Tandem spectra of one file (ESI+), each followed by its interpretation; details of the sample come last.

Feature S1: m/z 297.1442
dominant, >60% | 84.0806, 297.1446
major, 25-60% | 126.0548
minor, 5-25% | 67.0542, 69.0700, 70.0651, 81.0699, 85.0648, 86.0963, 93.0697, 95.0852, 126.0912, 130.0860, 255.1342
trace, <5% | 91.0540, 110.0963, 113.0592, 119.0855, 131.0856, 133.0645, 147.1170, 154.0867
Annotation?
C14H21N2O5+; most likely C14H20N2O5 as [M+H]+. No structure assigned. Class: Carboxylic acids and derivatives. Estimated probability 0.91. It comes off at 4.7 min.
Assigned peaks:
  297.1446: C14H21N2O5+ (precursor)
  255.1342: C12H19N2O4+
  154.0867: C8H12NO2+
  147.1170: C11H15+
  133.0645: C9H9O+
  131.0856: C10H11+
  130.0860: C6H12NO2+
  126.0912: C7H12NO+
  126.0548: C6H8NO2+
  119.0855: C9H11+
  113.0592: C6H9O2+
  110.0963: C7H12N+
  95.0852: C7H11+
  93.0697: C7H9+
  91.0540: C7H7+
  86.0963: C5H12N+
  85.0648: C5H9O+
  84.0806: C5H10N+
  81.0699: C6H9+
  70.0651: C4H8N+
  69.0700: C5H9+
  67.0542: C5H7+
Ranked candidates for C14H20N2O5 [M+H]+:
  CC(=O)NC(CCCCn1cc(O)c(=O)cc1C)C(=O)O (in silico) (0.10)
  CC(=O)NC(CCCCn1ccc(=O)c(O)c1C)C(=O)O (in silico) (0.07)
  none of these (0.83)

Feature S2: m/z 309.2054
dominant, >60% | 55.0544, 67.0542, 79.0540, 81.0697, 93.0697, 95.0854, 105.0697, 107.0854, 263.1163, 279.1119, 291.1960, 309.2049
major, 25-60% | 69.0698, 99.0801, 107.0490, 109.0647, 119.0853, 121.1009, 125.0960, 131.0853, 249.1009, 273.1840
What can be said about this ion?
Ion formula C18H29O4+; adduct and structure open. Estimated probability 1.00. It comes off at 4.6 min.
Assigned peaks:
  309.2049: C18H29O4+ (precursor)
  291.1960: C18H27O3+
  273.1840: C18H25O2+
  131.0853: C10H11+
  125.0960: C8H13O+
  121.1009: C9H13+
  119.0853: C9H11+
  109.0647: C7H9O+
  107.0854: C8H11+
  107.0490: C7H7O+
  105.0697: C8H9+
  99.0801: C6H11O+
  95.0854: C7H11+
  93.0697: C7H9+
  81.0697: C6H9+
  79.0540: C6H7+
  69.0698: C5H9+
  67.0542: C5H7+
  55.0544: C4H7+

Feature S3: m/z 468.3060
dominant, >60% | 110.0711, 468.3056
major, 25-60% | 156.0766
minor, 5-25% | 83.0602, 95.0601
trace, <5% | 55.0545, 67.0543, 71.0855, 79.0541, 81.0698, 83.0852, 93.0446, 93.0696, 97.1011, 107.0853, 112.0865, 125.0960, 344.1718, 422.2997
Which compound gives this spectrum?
Ion formula C24H42N3O6+; adduct and structure open. Estimated probability 1.00. It comes off at 4.7 min.
Assigned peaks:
  468.3056: C24H42N3O6+ (precursor)
  156.0766: C6H10N3O2+
  110.0711: C5H8N3+
  95.0601: C5H7N2+
  83.0602: C4H7N2+

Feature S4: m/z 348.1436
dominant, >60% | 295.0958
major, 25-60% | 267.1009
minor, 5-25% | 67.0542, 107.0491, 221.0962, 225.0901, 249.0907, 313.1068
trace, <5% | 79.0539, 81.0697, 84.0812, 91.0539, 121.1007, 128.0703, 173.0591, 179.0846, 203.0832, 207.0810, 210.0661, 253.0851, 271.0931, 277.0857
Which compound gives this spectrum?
C18H22NO6+; most likely C18H18O6 as [M+NH4]+. No structure assigned. Estimated probability 0.97. It comes off at 4.6 min.
Assigned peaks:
  313.1068: C18H17O5+
  295.0958: C18H15O4+
  277.0857: C18H13O3+
  267.1009: C17H15O3+
  249.0907: C17H13O2+
  225.0901: C15H13O2+
  221.0962: C16H13O+
  107.0491: C7H7O+
  67.0542: C5H7+
Ranked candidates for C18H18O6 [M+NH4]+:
  O=C(O)CCc1ccc(O)c(-c2cc(CCC(=O)O)ccc2O)c1 (0.09)
  2,2-bis(3-hydroxyphenyl)hexanedioic acid, O=C(O)CCCC(C(=O)O)(c1cccc(O)c1)c1cccc(O)c1 (0.04)
  O=C(O)CCc1cccc(O)c1-c1c(O)cccc1CCC(=O)O (in silico) (0.03)
  none of these (0.84)

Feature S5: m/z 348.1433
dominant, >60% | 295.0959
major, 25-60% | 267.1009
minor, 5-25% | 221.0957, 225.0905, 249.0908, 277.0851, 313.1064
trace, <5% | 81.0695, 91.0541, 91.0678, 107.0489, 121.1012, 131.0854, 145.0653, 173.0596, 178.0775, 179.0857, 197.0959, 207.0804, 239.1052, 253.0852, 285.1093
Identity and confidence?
C18H22NO6+; most likely C18H18O6 as [M+NH4]+. No structure assigned. Estimated probability 0.99. It comes off at 4.6 min.
Assigned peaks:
  313.1064: C18H17O5+
  295.0959: C18H15O4+
  277.0851: C18H13O3+
  267.1009: C17H15O3+
  249.0908: C17H13O2+
  225.0905: C15H13O2+
  221.0957: C16H13O+
  107.0489: C7H7O+
Ranked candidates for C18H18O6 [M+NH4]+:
  O=C(O)CCc1ccc(O)c(-c2cc(CCC(=O)O)ccc2O)c1 (0.09)
  2,2-bis(3-hydroxyphenyl)hexanedioic acid, O=C(O)CCCC(C(=O)O)(c1cccc(O)c1)c1cccc(O)c1 (0.04)
  O=C(O)CCc1cccc(O)c1-c1c(O)cccc1CCC(=O)O (in silico) (0.03)
  none of these (0.84)

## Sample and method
Source: Mus musculus
MS platform: Q Exactive
This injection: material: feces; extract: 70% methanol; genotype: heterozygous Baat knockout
Data set: BAAT knockout mouse metabolome
MassIVE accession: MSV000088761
